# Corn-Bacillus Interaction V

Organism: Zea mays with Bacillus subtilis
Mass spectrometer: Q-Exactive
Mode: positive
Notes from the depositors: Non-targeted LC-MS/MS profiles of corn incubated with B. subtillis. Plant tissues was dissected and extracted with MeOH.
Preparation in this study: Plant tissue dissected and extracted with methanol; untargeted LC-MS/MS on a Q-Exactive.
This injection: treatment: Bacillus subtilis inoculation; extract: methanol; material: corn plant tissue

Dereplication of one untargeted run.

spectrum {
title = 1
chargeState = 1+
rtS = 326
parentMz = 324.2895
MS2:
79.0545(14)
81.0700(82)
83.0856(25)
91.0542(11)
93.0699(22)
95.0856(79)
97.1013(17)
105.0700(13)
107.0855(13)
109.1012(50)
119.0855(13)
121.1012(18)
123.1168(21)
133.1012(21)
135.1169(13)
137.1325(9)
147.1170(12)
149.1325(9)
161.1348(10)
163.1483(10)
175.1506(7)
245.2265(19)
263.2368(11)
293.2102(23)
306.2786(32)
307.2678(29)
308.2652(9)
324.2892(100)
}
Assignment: Composition C20H38NO2+; not identified further. Confidence 1.00.
Assigned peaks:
79.0545 C6H7+
81.0700 C6H9+
83.0856 C6H11+
91.0542 C7H7+
93.0699 C7H9+
95.0856 C7H11+
97.1013 C7H13+
105.0700 C8H9+
107.0855 C8H11+
109.1012 C8H13+
119.0855 C9H11+
121.1012 C9H13+
123.1168 C9H15+
133.1012 C10H13+
135.1169 C10H15+
137.1325 C10H17+
147.1170 C11H15+
149.1325 C11H17+
163.1483 C12H19+
245.2265 C18H29+ loss of C2H9NO2
263.2368 C18H31O+ loss of C2H7NO
306.2786 C20H36NO+ loss of H2O
324.2892 C20H38NO2+ precursor

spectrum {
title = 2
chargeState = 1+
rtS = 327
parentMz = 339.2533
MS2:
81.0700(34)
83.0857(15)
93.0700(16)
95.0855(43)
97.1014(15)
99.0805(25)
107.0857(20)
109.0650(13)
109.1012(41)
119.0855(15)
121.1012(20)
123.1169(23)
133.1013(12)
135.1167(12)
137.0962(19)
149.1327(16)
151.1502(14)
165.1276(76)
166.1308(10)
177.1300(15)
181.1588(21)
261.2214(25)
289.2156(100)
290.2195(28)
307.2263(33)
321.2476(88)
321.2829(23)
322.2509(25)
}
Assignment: Likely formula C20H34O4 ([M+H]+, ion C20H35O4+). Confidence 0.95.
Assigned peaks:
81.0700 C6H9+
83.0857 C6H11+
93.0700 C7H9+
95.0855 C7H11+
97.1014 C7H13+
99.0805 C6H11O+
107.0857 C8H11+
109.0650 C7H9O+
109.1012 C8H13+
119.0855 C9H11+
121.1012 C9H13+
123.1169 C9H15+
133.1013 C10H13+
135.1167 C10H15+
137.0962 C9H13O+
149.1327 C11H17+
165.1276 C11H17O+
181.1588 C12H21O+
261.2214 C18H29O+ loss of C2H6O3
289.2156 C19H29O2+ loss of CH6O2
307.2263 C19H31O3+ loss of CH4O

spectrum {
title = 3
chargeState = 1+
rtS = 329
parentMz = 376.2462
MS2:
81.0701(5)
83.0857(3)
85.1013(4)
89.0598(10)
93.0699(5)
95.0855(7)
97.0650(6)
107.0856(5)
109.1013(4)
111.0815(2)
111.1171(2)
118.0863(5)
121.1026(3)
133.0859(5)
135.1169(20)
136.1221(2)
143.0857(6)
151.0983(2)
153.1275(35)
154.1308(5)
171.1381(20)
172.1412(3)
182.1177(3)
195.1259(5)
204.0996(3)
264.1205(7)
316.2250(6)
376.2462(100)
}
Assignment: Likely formula C20H35NO4 ([M+Na]+, ion C20H35NNaO4+). Class: Fatty Acyls. This ion alone may not settle the call. Confidence 0.91.
Assigned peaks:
81.0701 C6H9+
83.0857 C6H11+
85.1013 C6H13+
93.0699 C7H9+
95.0855 C7H11+
97.0650 C6H9O+
107.0856 C8H11+
109.1013 C8H13+
111.0815 C7H11O+
111.1171 C8H15+
118.0863 C5H12NO2+
135.1169 C10H15+
143.0857 C11H11+
153.1275 C10H17O+
171.1381 C10H19O2+
182.1177 C10H16NO2+
195.1259 C11H17NO2+•
204.0996 C10H15NNaO2+
264.1205 C12H19NNaO4+
316.2250 C18H31NNaO2+ loss of C2H4O2
376.2462 C20H35NNaO4+ precursor

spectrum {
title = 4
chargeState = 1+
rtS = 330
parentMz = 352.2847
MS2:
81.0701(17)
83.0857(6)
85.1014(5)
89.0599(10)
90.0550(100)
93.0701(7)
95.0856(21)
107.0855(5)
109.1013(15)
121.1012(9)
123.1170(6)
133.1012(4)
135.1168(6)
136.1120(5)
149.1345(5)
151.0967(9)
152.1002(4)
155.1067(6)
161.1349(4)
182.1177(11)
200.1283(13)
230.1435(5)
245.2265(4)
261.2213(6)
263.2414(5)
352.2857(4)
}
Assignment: Likely formula C21H37NO3 ([M+H]+, ion C21H38NO3+). Class: Carboxylic acids and derivatives. Confidence 0.98.
Assigned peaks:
81.0701 C6H9+
83.0857 C6H11+
85.1014 C6H13+
90.0550 C3H8NO2+
93.0701 C7H9+
95.0856 C7H11+
107.0855 C8H11+
109.1013 C8H13+
121.1012 C9H13+
123.1170 C9H15+
133.1012 C10H13+
135.1168 C10H15+
136.1120 C9H14N+
155.1067 C9H15O2+
182.1177 C10H16NO2+
200.1283 C10H18NO3+
245.2265 C18H29+
261.2213 C18H29O+ loss of C3H9NO2
352.2857 C21H38NO3+ precursor

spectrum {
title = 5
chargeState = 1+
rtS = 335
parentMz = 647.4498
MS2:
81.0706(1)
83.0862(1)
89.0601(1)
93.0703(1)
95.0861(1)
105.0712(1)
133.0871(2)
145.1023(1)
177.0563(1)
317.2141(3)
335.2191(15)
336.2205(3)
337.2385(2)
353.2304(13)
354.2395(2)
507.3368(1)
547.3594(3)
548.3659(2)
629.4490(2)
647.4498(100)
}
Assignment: Composition C36H64NaO8+; not identified further. Confidence 0.95.
Assigned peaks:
81.0706 C6H9+
83.0862 C6H11+
93.0703 C7H9+
95.0861 C7H11+
335.2191 C18H32NaO4+
337.2385 C20H33O4+
547.3594 C30H52NaO7+
548.3659 C30H53NaO7+•
647.4498 C36H64NaO8+ precursor

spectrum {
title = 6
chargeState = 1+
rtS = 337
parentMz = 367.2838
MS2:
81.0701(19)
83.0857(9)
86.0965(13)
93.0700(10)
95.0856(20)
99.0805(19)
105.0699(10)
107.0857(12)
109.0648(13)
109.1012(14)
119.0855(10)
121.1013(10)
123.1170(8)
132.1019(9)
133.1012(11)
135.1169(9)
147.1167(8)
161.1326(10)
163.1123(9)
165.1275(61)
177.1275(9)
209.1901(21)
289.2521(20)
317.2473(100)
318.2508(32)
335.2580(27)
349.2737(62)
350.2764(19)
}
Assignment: Formula only (level 4): ion C22H39O4+; adduct uncertain.
Assigned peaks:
81.0701 C6H9+
83.0857 C6H11+
93.0700 C7H9+
95.0856 C7H11+
99.0805 C6H11O+
105.0699 C8H9+
107.0857 C8H11+
109.0648 C7H9O+
109.1012 C8H13+
119.0855 C9H11+
121.1013 C9H13+
123.1170 C9H15+
133.1012 C10H13+
135.1169 C10H15+
147.1167 C11H15+
161.1326 C12H17+
163.1123 C11H15O+
165.1275 C11H17O+
177.1275 C12H17O+
209.1901 C14H25O+
289.2521 C20H33O+ loss of C2H6O3
317.2473 C21H33O2+ loss of CH6O2
335.2580 C21H35O3+ loss of CH4O
349.2737 C22H37O3+ loss of H2O

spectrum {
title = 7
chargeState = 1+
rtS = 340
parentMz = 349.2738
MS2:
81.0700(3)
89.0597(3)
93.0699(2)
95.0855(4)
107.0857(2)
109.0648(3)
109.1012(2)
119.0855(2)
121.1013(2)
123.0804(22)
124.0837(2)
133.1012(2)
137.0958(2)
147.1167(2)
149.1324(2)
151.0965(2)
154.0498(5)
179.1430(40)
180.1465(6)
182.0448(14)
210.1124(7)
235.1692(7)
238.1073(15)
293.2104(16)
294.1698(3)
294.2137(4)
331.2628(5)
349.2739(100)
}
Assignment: Composition C22H37O3+; not identified further. Confidence 0.98.
Possible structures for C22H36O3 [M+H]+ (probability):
12,15-Epoxy-13,14-dimethyleicosa-10,12,14-trienoic acid, CCCCCc1oc(C=CCCCCCCCCC(=O)O)c(C)c1C: 0.10
C=CCC1(C(C)C)CCC(C)(C(O)CC(=O)C(C)=CCCC(=C)C)O1: 0.08
CCCC=Cc1oc(CCCCCCCCCCC(=O)O)c(C)c1C: 0.06
C=C(C)CC=CC1OC(C)(CC(=C)C(C)CC=CC(O)CO)CC1C (in silico): 0.04
something else: 0.72
Assigned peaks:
81.0700 C6H9+
93.0699 C7H9+
95.0855 C7H11+
107.0857 C8H11+
109.0648 C7H9O+
109.1012 C8H13+
119.0855 C9H11+
121.1013 C9H13+
123.0804 C8H11O+
133.1012 C10H13+
137.0958 C9H13O+
147.1167 C11H15+
149.1324 C11H17+
179.1430 C12H19O+
235.1692 C15H23O2+
293.2104 C18H29O3+ loss of C4H8
331.2628 C22H35O2+ loss of H2O
349.2739 C22H37O3+ precursor

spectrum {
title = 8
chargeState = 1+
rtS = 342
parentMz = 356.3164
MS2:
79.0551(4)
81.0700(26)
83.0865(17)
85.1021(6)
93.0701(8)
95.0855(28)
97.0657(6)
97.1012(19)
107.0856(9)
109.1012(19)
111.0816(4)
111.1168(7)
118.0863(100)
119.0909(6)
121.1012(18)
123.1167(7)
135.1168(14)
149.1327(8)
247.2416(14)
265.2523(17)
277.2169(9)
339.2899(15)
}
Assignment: Composition C21H42NO3+; not identified further. Class: Carboxylic acids and derivatives. Confidence 1.00.
Assigned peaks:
79.0551 C6H7+
81.0700 C6H9+
83.0865 C6H11+
85.1021 C6H13+
93.0701 C7H9+
95.0855 C7H11+
97.0657 C6H9O+
97.1012 C7H13+
107.0856 C8H11+
109.1012 C8H13+
111.1168 C8H15+
118.0863 C5H12NO2+
121.1012 C9H13+
123.1167 C9H15+
135.1168 C10H15+
149.1327 C11H17+
247.2416 C18H31+
265.2523 C18H33O+ loss of C3H9NO2
339.2899 C21H39O3+ loss of NH3
